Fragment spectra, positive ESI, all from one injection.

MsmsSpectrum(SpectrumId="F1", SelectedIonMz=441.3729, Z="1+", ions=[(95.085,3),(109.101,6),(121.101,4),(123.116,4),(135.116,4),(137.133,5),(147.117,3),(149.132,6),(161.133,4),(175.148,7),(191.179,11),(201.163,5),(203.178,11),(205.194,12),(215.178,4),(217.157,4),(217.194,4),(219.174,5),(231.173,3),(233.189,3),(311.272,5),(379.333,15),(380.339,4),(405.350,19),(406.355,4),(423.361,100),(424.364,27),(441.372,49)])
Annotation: The ion is C30H49O2+. Confidence 1.00. Retention 931 s.
Peaks:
m/z 109.101 C8H13+
m/z 137.133 C10H17+
m/z 175.148 C13H19+
m/z 201.163 C15H21+
m/z 205.194 C15H25+
m/z 215.178 C16H23+
m/z 217.194 C16H25+
m/z 219.174 C15H23O+
m/z 311.272 C23H35+
m/z 379.333 C28H43+ (C2H6O2 lost)
m/z 405.350 C30H45+ (2 H2O lost)
m/z 423.361 C30H47O+ (H2O lost)
m/z 441.372 C30H49O2+ precursor

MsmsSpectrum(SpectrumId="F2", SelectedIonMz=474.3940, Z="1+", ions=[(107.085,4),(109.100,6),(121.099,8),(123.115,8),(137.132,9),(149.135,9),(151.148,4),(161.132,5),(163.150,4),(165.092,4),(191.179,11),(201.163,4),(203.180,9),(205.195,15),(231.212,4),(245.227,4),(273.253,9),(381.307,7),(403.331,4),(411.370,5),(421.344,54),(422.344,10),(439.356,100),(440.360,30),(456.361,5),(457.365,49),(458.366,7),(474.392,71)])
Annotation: The ion is C30H52NO3+. Confidence 1.00. Retention 927 s.
Peaks:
m/z 107.085 C8H11+
m/z 109.100 C8H13+
m/z 137.132 C10H17+
m/z 165.092 C10H13O2+
m/z 205.195 C15H25+
m/z 245.227 C18H29+
m/z 421.344 C30H45O+ (2 H2O + NH3 lost)
m/z 422.344 C29H44NO+ (CH8O2 lost)
m/z 439.356 C30H47O2+ (H2O + NH3 lost)
m/z 457.365 C30H49O3+ (NH3 lost)
m/z 474.392 C30H52NO3+ precursor

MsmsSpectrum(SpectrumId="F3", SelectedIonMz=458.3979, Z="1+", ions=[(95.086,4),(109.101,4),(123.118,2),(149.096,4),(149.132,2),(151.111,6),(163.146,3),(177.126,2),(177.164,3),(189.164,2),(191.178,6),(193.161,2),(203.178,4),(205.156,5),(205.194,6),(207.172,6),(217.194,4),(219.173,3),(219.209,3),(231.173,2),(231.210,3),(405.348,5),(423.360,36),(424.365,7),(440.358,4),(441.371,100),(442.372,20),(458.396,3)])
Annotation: Ion C30H52NO2+, likely [M+NH4]+ of C30H48O2; structure open. Confidence 0.95. Retention 928 s.
Peaks:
m/z 149.096 C10H13O+
m/z 151.111 C10H15O+
m/z 205.156 C14H21O+
m/z 205.194 C15H25+
m/z 207.172 C14H23O+
m/z 405.348 C30H45+ (2 H2O + NH3 lost)
m/z 423.360 C30H47O+ (H2O + NH3 lost)
m/z 441.371 C30H49O2+ (NH3 lost)
m/z 458.396 C30H52NO2+ precursor

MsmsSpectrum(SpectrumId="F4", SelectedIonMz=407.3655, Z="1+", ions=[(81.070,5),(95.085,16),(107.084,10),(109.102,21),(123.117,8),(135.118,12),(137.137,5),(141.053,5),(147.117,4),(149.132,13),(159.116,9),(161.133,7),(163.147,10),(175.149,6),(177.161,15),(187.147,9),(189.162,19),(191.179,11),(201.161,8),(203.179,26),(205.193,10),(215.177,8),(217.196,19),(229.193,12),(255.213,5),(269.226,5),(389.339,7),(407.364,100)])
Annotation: The ion is C30H47+. Confidence 0.96. Retention 927 s.
Peaks:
m/z 81.070 C6H9+
m/z 95.085 C7H11+
m/z 107.084 C8H11+
m/z 109.102 C8H13+
m/z 147.117 C11H15+
m/z 159.116 C12H15+
m/z 175.149 C13H19+
m/z 177.161 C13H21+
m/z 187.147 C14H19+
m/z 205.193 C15H25+
m/z 215.177 C16H23+
m/z 217.196 C16H25+
m/z 229.193 C17H25+
m/z 255.213 C19H27+
m/z 269.226 C20H29+
m/z 407.364 C30H47+ precursor
Ranked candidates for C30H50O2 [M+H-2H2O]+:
Betulin, C=C(C)C1CCC2(CO)CCC3(C)C(CCC4C5(C)CCC(O)C(C)(C)C5CCC43C)C12 13%
something else 87%

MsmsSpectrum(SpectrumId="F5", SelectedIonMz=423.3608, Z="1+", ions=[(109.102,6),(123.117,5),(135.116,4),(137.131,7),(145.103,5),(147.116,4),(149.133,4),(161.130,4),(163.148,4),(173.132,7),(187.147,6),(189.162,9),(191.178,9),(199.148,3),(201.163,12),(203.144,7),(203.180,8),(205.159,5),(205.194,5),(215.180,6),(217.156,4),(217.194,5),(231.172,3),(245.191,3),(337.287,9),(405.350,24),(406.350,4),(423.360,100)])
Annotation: The ion is C30H47O+. Confidence 0.94. Retention 925 s.
Peaks:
m/z 109.102 C8H13+
m/z 137.131 C10H17+
m/z 145.103 C11H13+
m/z 147.116 C11H15+
m/z 173.132 C13H17+
m/z 187.147 C14H19+
m/z 199.148 C15H19+
m/z 201.163 C15H21+
m/z 203.144 C14H19O+
m/z 205.159 C14H21O+
m/z 205.194 C15H25+
m/z 215.180 C16H23+
m/z 217.194 C16H25+
m/z 231.172 C16H23O+
m/z 245.191 C17H25O+
m/z 337.287 C25H37+ (C5H10O lost)
m/z 405.350 C30H45+ (H2O lost)
m/z 423.360 C30H47O+ precursor

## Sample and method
Source given for the study: eudicotyledons
MS platform: Maxis II q-TOF
Preparation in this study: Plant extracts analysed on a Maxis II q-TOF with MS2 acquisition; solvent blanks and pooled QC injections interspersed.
Title: Various plant parts
MassIVE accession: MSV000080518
